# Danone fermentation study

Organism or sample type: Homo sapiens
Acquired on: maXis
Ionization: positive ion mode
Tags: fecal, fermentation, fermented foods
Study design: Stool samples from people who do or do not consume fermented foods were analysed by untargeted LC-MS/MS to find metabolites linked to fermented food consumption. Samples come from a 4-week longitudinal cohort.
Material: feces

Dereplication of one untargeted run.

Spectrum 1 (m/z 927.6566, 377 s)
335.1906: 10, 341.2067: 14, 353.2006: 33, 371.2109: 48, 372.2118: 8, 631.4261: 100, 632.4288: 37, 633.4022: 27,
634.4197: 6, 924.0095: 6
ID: Not annotated.

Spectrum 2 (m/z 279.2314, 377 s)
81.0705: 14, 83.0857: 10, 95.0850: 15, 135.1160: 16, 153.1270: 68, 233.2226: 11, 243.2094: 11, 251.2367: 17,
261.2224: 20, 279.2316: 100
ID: Ion formula C18H31O2+; adduct and structure open.
Peak formulas, by exact mass: 81.0705 C6H9+; 83.0857 C6H11+; 95.0850 C7H11+; 135.1160 C10H15+; 153.1270 C10H17O+; 243.2094 C18H27+ (2 H2O lost); 251.2367 C17H31O+ (CO lost); 261.2224 C18H29O+ (H2O lost); 279.2316 C18H31O2+ precursor

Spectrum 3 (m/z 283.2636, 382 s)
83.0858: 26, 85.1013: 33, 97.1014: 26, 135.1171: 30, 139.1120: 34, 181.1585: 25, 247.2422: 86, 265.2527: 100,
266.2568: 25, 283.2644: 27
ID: Ion formula C18H35O2+; adduct and structure open.
Peak formulas, by exact mass: 83.0858 C6H11+; 85.1013 C6H13+; 97.1014 C7H13+; 135.1171 C10H15+; 139.1120 C9H15O+; 181.1585 C12H21O+; 247.2422 C18H31+ (2 H2O lost); 265.2527 C18H33O+ (H2O lost); 283.2644 C18H35O2+ precursor

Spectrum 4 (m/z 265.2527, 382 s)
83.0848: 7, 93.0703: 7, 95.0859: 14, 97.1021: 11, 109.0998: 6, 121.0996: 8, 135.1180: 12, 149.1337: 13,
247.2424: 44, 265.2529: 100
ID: Ion formula C18H33O+; adduct and structure open. Class: Fatty Acyls.
Peak formulas, by exact mass: 83.0848 C6H11+; 93.0703 C7H9+; 95.0859 C7H11+; 97.1021 C7H13+; 135.1180 C10H15+; 247.2424 C18H31+ (H2O lost); 265.2529 C18H33O+ precursor

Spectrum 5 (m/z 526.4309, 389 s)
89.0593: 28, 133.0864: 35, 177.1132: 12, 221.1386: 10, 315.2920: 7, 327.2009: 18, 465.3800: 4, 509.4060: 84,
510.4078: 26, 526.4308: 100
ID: Likely formula C27H56O8 ([M+NH4]+, ion C27H60NO8+). Class: Organooxygen compounds.
Peak formulas, by exact mass: 327.2009 C14H31O8+; 465.3800 C25H53O7+ (C2H7NO lost); 509.4060 C27H57O8+ (NH3 lost); 526.4308 C27H60NO8+ precursor
Ranked candidates for C27H56O8 [M+NH4]+: 0.23 CCCCCCCCCCCCCOCCOCCOCCOCCOCCOCCOCCO; 0.16 CC(C)CCCCCCCCCCOCCOCCOCCOCCOCCOCCOCCO; 0.61 not listed

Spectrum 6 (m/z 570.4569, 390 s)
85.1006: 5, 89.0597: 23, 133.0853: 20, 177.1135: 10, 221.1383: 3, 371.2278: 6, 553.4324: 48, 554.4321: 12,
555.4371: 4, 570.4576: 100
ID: Likely formula C29H60O9 ([M+NH4]+, ion C29H64NO9+).
Peak formulas, by exact mass: 85.1006 C6H13+; 89.0597 C4H9O2+; 133.0853 C6H13O3+; 221.1383 C10H21O5+; 371.2278 C16H35O9+; 553.4324 C29H61O9+ (NH3 lost); 570.4576 C29H64NO9+ precursor
Ranked candidates for C29H60O9 [M+NH4]+: 0.33 CCCCCCCCCCCCCOCCOCCOCCOCCOCCOCCOCCOCCO; 0.07 CC(C)CCCCCCCCCCOCCOCCOCCOCCOCCOCCOCCOCCO; 0.60 not listed

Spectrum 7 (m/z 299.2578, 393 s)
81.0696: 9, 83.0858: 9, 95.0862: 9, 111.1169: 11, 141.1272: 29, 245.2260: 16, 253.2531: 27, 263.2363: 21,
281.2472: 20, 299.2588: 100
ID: Ion formula C18H35O3+; adduct and structure open. Class: Fatty Acyls.
Peak formulas, by exact mass: 81.0696 C6H9+; 83.0858 C6H11+; 95.0862 C7H11+; 111.1169 C8H15+; 141.1272 C9H17O+; 245.2260 C18H29+ (3 H2O lost); 253.2531 C17H33O+ (CH2O2 lost); 263.2363 C18H31O+ (2 H2O lost); 281.2472 C18H33O2+ (H2O lost); 299.2588 C18H35O3+ precursor

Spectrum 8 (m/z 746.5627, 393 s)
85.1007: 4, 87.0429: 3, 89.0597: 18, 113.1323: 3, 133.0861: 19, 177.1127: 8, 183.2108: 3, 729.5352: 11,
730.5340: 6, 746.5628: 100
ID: Ion formula C37H80NO13+; adduct and structure open. Class: Organooxygen compounds.
Peak formulas, by exact mass: 85.1007 C6H13+; 89.0597 C4H9O2+; 113.1323 C8H17+; 133.0861 C6H13O3+; 177.1127 C8H17O4+; 183.2108 C13H27+; 729.5352 C37H77O13+ (NH3 lost); 730.5340 C36H76NO13+ (CH4 lost); 746.5628 C37H80NO13+ precursor

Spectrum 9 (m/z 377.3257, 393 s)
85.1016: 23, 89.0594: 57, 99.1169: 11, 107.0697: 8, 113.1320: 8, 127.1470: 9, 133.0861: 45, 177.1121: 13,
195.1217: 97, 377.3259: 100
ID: Likely formula C21H44O5 ([M+H]+, ion C21H45O5+). Class: Organooxygen compounds.
Peak formulas, by exact mass: 85.1016 C6H13+; 99.1169 C7H15+; 107.0697 C4H11O3+; 113.1320 C8H17+; 195.1217 C8H19O5+; 377.3259 C21H45O5+ precursor
Ranked candidates for C21H44O5 [M+H]+: 0.43 2-[2-[2-(2-tridecoxyethoxy)ethoxy]ethoxy]ethanol, CCCCCCCCCCCCCOCCOCCOCCOCCO; 0.05 2-[2-[2-[2-(11-methyldodecoxy)ethoxy]ethoxy]ethoxy]ethanol, CC(C)CCCCCCCCCCOCCOCCOCCOCCO; 0.52 not listed

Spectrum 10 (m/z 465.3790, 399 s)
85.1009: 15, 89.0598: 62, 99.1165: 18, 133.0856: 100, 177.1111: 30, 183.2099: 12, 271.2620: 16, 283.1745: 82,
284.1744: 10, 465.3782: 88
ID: Likely formula C25H52O7 ([M+H]+, ion C25H53O7+).
Peak formulas, by exact mass: 85.1009 C6H13+; 99.1165 C7H15+; 183.2099 C13H27+; 271.2620 C17H35O2+; 283.1745 C12H27O7+; 465.3782 C25H53O7+ precursor
Ranked candidates for C25H52O7 [M+H]+: 0.34 CCCCCCCCCCCCCOCCOCCOCCOCCOCCOCCO; 0.13 CC(C)CCCCCCCCCCOCCOCCOCCOCCOCCOCCO; 0.53 not listed

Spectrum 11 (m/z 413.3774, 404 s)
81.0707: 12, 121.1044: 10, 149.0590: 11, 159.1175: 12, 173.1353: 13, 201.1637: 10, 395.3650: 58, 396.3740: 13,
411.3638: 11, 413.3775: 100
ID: Ion formula C29H49O+; adduct and structure open. Class: Steroids and steroid derivatives.
Peak formulas, by exact mass: 81.0707 C6H9+; 159.1175 C12H15+; 201.1637 C15H21+; 395.3650 C29H47+ (H2O lost); 396.3740 C29H48+•; 413.3775 C29H49O+ precursor

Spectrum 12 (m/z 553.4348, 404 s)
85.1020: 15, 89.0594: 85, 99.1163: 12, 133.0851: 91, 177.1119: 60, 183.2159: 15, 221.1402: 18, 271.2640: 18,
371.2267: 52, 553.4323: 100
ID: Likely formula C29H60O9 ([M+H]+, ion C29H61O9+).
Peak formulas, by exact mass: 85.1020 C6H13+; 89.0594 C4H9O2+; 99.1163 C7H15+; 133.0851 C6H13O3+; 177.1119 C8H17O4+; 271.2640 C17H35O2+; 371.2267 C16H35O9+; 553.4323 C29H61O9+ precursor
Ranked candidates for C29H60O9 [M+H]+: 0.36 CCCCCCCCCCCCCOCCOCCOCCOCCOCCOCCOCCOCCO; 0.05 CC(C)CCCCCCCCCCOCCOCCOCCOCCOCCOCCOCCOCCO; 0.59 not listed

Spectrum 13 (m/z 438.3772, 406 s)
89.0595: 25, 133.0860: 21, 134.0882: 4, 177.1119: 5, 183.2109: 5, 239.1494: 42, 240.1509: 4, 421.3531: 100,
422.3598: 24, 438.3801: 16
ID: Likely formula C23H48O6 ([M+NH4]+, ion C23H52NO6+).
Peak formulas, by exact mass: 183.2109 C13H27+; 239.1494 C10H23O6+; 421.3531 C23H49O6+ (NH3 lost); 438.3801 C23H52NO6+ precursor
Ranked candidates for C23H48O6 [M+NH4]+: 0.37 2-[2-[2-[2-(2-tridecoxyethoxy)ethoxy]ethoxy]ethoxy]ethanol, CCCCCCCCCCCCCOCCOCCOCCOCCOCCO; 0.03 CCCCCCCCCCC(C)COCCOCCOCCOCCOCCO (in silico); 0.60 not listed

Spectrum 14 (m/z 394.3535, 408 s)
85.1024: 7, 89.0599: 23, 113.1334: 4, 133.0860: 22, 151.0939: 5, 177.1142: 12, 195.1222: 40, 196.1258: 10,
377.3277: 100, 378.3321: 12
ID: Likely formula C21H44O5 ([M+NH4]+, ion C21H48NO5+). Class: Organooxygen compounds.
Peak formulas, by exact mass: 195.1222 C8H19O5+; 377.3277 C21H45O5+ (NH3 lost)
Ranked candidates for C21H44O5 [M+NH4]+: 0.25 2-[2-[2-(2-tridecoxyethoxy)ethoxy]ethoxy]ethanol, CCCCCCCCCCCCCOCCOCCOCCOCCO; 0.03 2-[2-[2-[2-(11-methyldodecoxy)ethoxy]ethoxy]ethoxy]ethanol, CC(C)CCCCCCCCCCOCCOCCOCCOCCO; 0.72 not listed

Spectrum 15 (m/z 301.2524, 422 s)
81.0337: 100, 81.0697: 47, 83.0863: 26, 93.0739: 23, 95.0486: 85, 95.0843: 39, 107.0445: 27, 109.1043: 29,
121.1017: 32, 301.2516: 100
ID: Ion formula C21H33O+; adduct and structure open.
Peak formulas, by exact mass: 81.0337 C5H5O+; 81.0697 C6H9+; 83.0863 C6H11+; 95.0486 C6H7O+; 121.1017 C9H13+; 301.2516 C21H33O+ precursor
Ranked candidates for C21H32O [M+H]+: 0.19 2-[(1E,8Z,11Z)-heptadeca-1,8,11-trienyl]furan, CCCCCC=CCC=CCCCCCC=Cc1ccco1; 0.81 not listed

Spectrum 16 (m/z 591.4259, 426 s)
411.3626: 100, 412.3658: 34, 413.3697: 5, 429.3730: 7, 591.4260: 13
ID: Likely formula C35H58O7 ([M+H]+, ion C35H59O7+).
Peak formulas, by exact mass: 411.3626 C29H47O+; 429.3730 C29H49O2+; 591.4260 C35H59O7+ precursor
Ranked candidates for C35H58O7 [M+H]+: 0.47 CCC(CCC(C)C1CCC2C3C(=O)C=C4CC(OC5OC(CO)C(O)C(O)C5O)CCC4(C)C3CCC12C)C(C)C; 0.53 not listed

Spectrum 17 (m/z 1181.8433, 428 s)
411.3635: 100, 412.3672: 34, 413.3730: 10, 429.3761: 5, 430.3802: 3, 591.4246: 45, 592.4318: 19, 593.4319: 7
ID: Ion formula C70H117O14+; adduct and structure open. Class: Steroids and steroid derivatives.
Peak formulas, by exact mass: 411.3635 C29H47O+
Ranked candidates for C35H58O7 [2M+H]+: 0.30 CCC(CCC(C)C1CCC2C3C(=O)C=C4CC(OC5OC(CO)C(O)C(O)C5O)CCC4(C)C3CCC12C)C(C)C; 0.70 not listed

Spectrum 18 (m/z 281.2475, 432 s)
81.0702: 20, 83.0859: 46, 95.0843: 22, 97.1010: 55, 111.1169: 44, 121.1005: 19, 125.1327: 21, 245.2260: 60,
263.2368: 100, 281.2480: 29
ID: Ion formula C18H33O2+; adduct and structure open. Class: Fatty Acyls.
Peak formulas, by exact mass: 81.0702 C6H9+; 83.0859 C6H11+; 97.1010 C7H13+; 111.1169 C8H15+; 121.1005 C9H13+; 125.1327 C9H17+; 245.2260 C18H29+ (2 H2O lost); 263.2368 C18H31O+ (H2O lost); 281.2480 C18H33O2+ precursor

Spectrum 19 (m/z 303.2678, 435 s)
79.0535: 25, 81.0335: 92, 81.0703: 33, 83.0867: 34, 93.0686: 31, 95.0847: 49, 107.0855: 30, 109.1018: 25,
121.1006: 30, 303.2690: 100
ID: Ion formula C21H35O+; adduct and structure open.
Peak formulas, by exact mass: 79.0535 C6H7+; 81.0335 C5H5O+; 81.0703 C6H9+; 83.0867 C6H11+; 95.0847 C7H11+; 107.0855 C8H11+; 109.1018 C8H13+; 121.1006 C9H13+; 303.2690 C21H35O+ precursor
Ranked candidates for C21H34O [M+H]+: 0.11 2-[(8Z,11Z)-heptadeca-8,11-dienyl]furan, CCCCCC=CCC=CCCCCCCCc1ccco1; 0.89 not listed

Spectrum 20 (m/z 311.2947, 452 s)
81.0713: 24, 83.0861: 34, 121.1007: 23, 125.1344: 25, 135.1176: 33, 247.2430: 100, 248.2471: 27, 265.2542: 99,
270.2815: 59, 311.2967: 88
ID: Likely formula C20H38O2 ([M+H]+, ion C20H39O2+). Class: Fatty Acyls.
Peak formulas, by exact mass: 83.0861 C6H11+; 121.1007 C9H13+; 135.1176 C10H15+; 247.2430 C18H31+ (C2H8O2 lost); 265.2542 C18H33O+ (C2H6O lost); 311.2967 C20H39O2+ precursor
